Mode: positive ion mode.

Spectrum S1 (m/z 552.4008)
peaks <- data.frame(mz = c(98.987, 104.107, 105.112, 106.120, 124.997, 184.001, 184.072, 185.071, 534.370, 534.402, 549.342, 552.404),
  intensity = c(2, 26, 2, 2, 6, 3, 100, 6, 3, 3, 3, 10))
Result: lysophosphatidylcholine; LPC 20:0; C28H58NO7P; [M+H]+. Elutes at 6.9 min.
Assigned peaks: 104.107: C5H14NO+; 184.072: C5H15NO4P+; 552.404: C28H59NO7P+ (precursor)

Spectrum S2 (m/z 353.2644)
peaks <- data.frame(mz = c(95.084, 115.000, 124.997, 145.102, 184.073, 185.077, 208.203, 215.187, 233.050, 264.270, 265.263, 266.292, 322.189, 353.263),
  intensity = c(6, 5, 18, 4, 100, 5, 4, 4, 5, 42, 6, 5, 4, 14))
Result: Unknown. Elutes at 7.1 min.

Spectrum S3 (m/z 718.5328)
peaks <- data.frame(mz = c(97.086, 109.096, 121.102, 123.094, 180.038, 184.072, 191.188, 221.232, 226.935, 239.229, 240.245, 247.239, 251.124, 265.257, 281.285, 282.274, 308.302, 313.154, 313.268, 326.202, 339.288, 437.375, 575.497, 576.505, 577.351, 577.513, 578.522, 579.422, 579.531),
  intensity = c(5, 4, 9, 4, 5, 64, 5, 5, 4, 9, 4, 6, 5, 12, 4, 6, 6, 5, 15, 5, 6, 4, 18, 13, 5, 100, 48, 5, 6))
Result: Ion formula C39H77NO8P+; adduct and structure open. Class: Glycerophospholipids. Elutes at 7.3 min.
Assigned peaks: 121.102: C9H13+; 184.072: C5H15NO4P+; 247.239: C18H31+; 281.285: C19H37O+; 313.154: C16H26O4P+; 339.288: C21H39O3+; 437.375: C24H54O4P+; 576.505: C33H71NO4P+ (loss of C6H6O4); 578.522: C33H73NO4P+ (loss of C6H4O4); 579.531: C37H71O4+ (loss of C2H6NO4P)

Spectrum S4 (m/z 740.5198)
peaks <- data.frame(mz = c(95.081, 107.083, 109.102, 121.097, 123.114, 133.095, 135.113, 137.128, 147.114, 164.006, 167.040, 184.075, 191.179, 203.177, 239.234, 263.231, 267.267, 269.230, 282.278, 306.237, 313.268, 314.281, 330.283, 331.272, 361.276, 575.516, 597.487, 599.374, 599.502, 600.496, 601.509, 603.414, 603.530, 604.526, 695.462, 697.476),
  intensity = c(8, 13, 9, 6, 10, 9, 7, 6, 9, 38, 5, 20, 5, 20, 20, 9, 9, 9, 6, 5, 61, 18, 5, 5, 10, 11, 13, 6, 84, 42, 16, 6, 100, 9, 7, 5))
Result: Ion formula C41H75NO8P+; adduct and structure open. Class: Glycerophospholipids. Elutes at 7.5 min.
Assigned peaks: 109.102: C8H13+; 184.075: C12H10NO+; 191.179: C14H23+; 203.177: C15H23+; 267.267: C18H35O+; 282.278: C18H36NO+; 599.374: C32H56O8P+ (loss of C9H19N); 599.502: C39H67O4+ (loss of C2H8NO4P); 600.496: C38H66NO4+ (loss of C3H9O4P); 695.462: C39H68O8P+ (loss of C2H7N); 697.476: C39H70O8P+ (loss of C2H5N)

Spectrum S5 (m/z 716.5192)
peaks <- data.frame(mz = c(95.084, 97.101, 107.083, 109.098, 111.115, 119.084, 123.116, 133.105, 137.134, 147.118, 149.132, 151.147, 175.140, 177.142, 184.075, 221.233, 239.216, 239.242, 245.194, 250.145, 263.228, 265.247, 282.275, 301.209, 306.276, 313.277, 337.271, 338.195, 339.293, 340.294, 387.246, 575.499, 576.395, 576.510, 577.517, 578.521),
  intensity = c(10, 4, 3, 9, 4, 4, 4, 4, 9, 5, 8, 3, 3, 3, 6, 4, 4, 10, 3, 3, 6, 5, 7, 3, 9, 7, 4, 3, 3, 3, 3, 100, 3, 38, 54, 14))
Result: Ion formula C39H75NO8P+; adduct and structure open. Class: Glycerophospholipids. Elutes at 7.5 min.
Assigned peaks: 95.084: C7H11+; 119.084: C9H11+; 123.116: C9H15+; 147.118: C11H15+; 149.132: C11H17+; 184.075: C12H10NO+; 306.276: C20H36NO+; 575.499: C37H67O4+ (loss of C2H8NO4P); 576.510: C33H71NO4P+ (loss of C6H4O4); 577.517: C37H69O4+ (loss of C2H6NO4P)

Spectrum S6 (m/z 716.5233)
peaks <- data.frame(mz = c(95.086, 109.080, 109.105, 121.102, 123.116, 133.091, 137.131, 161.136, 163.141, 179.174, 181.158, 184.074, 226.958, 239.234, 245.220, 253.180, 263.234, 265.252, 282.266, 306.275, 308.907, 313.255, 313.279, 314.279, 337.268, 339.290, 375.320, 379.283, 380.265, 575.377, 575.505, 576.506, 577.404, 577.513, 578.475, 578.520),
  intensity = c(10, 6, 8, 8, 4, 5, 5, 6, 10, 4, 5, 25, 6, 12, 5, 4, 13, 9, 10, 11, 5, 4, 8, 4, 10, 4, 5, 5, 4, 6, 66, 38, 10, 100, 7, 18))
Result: Ion formula C39H75NO8P+; adduct and structure open. Class: Glycerophospholipids. Elutes at 8.1 min.
Assigned peaks: 95.086: C7H11+; 121.102: C9H13+; 123.116: C9H15+; 137.131: C10H17+; 181.158: C12H21O+; 253.180: C15H25O3+; 263.234: C18H31O+; 265.252: C18H33O+; 313.255: C22H33O+; 339.290: C21H39O3+; 379.283: C23H39O4+; 575.505: C37H67O4+ (loss of C2H8NO4P); 576.506: C33H71NO4P+ (loss of C6H4O4); 578.475: C35H64NO5+ (loss of C4H11O3P)

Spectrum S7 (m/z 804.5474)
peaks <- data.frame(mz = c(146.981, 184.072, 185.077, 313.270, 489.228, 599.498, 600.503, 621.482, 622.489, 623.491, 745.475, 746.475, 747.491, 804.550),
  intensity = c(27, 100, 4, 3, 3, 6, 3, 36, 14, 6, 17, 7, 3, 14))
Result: Ion formula C44H80NNaO8P+; adduct and structure open. Class: Glycerophospholipids. Elutes at 8.4 min.
Assigned peaks: 146.981: C2H5NaO4P+; 745.475: C41H71NaO8P+ (loss of C3H9N); 746.475: C40H70NNaO8P+ (loss of C4H10); 804.550: C44H80NNaO8P+ (precursor)

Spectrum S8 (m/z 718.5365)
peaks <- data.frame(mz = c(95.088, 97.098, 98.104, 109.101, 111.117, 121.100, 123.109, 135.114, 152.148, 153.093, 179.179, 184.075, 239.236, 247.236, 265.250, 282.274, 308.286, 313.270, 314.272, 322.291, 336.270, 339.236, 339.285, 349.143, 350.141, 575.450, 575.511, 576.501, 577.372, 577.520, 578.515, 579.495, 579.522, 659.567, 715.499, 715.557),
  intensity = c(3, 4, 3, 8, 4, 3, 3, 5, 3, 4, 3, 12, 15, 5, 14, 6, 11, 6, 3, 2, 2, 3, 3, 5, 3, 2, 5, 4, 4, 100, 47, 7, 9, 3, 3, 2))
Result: Ion formula C39H77NO8P+; adduct and structure open. Class: Glycerophospholipids. Elutes at 8.7 min.
Assigned peaks: 109.101: C8H13+; 184.075: C12H10NO+; 239.236: C16H31O+; 265.250: C18H33O+; 313.270: C19H37O3+; 576.501: C36H66NO4+ (loss of C3H11O4P); 577.520: C37H69O4+ (loss of C2H8NO4P); 578.515: C36H68NO4+ (loss of C3H9O4P); 579.495: C36H67O5+ (loss of C3H10NO3P)

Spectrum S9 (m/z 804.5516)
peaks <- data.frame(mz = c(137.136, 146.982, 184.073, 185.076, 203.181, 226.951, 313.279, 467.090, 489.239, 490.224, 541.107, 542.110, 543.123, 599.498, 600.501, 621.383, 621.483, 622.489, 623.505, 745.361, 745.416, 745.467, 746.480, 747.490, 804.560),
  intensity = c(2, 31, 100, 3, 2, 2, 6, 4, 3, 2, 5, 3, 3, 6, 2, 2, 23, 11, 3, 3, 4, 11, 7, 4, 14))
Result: Ion formula C44H80NNaO8P+; adduct and structure open. Class: Glycerophospholipids. Elutes at 8.9 min.

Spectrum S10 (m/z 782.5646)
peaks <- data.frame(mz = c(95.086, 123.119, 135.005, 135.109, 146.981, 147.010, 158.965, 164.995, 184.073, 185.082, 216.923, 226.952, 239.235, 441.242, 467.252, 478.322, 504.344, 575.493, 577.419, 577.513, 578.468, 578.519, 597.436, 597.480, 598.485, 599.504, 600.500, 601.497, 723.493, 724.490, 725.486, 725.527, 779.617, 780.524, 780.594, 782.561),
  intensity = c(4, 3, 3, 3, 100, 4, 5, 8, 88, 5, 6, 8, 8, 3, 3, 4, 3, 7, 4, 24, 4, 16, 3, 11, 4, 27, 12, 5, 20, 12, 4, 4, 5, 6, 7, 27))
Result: Likely formula C42H82NO8P ([M+Na]+, ion C42H82NNaO8P+). Elutes at 9.6 min.
Assigned peaks: 146.981: C2H5NaO4P+; 185.082: C9H13O4+; 239.235: C16H31O+; 723.493: C39H73NaO8P+ (loss of C3H9N); 724.490: C38H72NNaO8P+ (loss of C4H10); 782.561: C42H82NNaO8P+ (precursor)

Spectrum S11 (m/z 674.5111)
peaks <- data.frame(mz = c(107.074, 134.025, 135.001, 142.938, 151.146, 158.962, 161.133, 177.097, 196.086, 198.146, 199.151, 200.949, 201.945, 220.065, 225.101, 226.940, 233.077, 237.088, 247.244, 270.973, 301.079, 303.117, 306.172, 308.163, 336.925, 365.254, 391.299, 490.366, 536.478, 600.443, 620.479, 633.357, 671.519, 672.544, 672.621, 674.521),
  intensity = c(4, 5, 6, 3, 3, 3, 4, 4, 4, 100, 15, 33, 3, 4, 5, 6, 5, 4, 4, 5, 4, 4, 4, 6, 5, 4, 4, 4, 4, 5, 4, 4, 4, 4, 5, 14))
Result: Unknown. Elutes at 9.7 min.

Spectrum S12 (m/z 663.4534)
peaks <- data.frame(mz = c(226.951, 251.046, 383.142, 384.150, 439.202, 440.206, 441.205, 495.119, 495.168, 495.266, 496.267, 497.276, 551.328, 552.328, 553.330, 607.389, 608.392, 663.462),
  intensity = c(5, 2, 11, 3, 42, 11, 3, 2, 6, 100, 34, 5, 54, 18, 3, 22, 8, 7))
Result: Putatively Tris(2,4-di-tert-butylphenyl)phosphate (C42H63O4P, [M+H]+): CC(C)(C)c1ccc(OP(=O)(Oc2ccc(C(C)(C)C)cc2C(C)(C)C)Oc2ccc(C(C)(C)C)cc2C(C)(C)C)c(C(C)(C)C)c1. (Organic phosphoric acids and derivatives). Elutes at 9.8 min.
Assigned peaks: 383.142: C22H24O4P+; 439.202: C26H32O4P+; 495.266: C30H40O4P+ (loss of C12H24); 497.276: C30H42O4P+ (loss of C12H22); 551.328: C34H48O4P+ (loss of C8H16); 607.389: C38H56O4P+ (loss of C4H8)

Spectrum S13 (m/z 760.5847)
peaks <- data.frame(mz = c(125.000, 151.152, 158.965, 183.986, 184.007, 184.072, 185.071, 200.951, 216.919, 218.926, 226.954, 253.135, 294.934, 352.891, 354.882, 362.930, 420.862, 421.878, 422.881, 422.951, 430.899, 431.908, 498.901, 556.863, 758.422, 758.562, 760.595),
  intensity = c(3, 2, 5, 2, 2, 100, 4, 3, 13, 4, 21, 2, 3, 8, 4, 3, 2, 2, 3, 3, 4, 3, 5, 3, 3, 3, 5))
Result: PC 34:1, C42H82NO8P, [M+H]+; phosphatidylcholine by its class-specific fragments. Elutes at 10.7 min.
Assigned peaks: 184.072: C5H15NO4P+

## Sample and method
Source given for the study: animalia
Instrument: maXis
Preparation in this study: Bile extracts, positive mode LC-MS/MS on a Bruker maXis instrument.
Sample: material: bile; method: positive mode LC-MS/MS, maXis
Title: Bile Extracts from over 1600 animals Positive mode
Tags: Bile Acids, Animals, Bile Salts
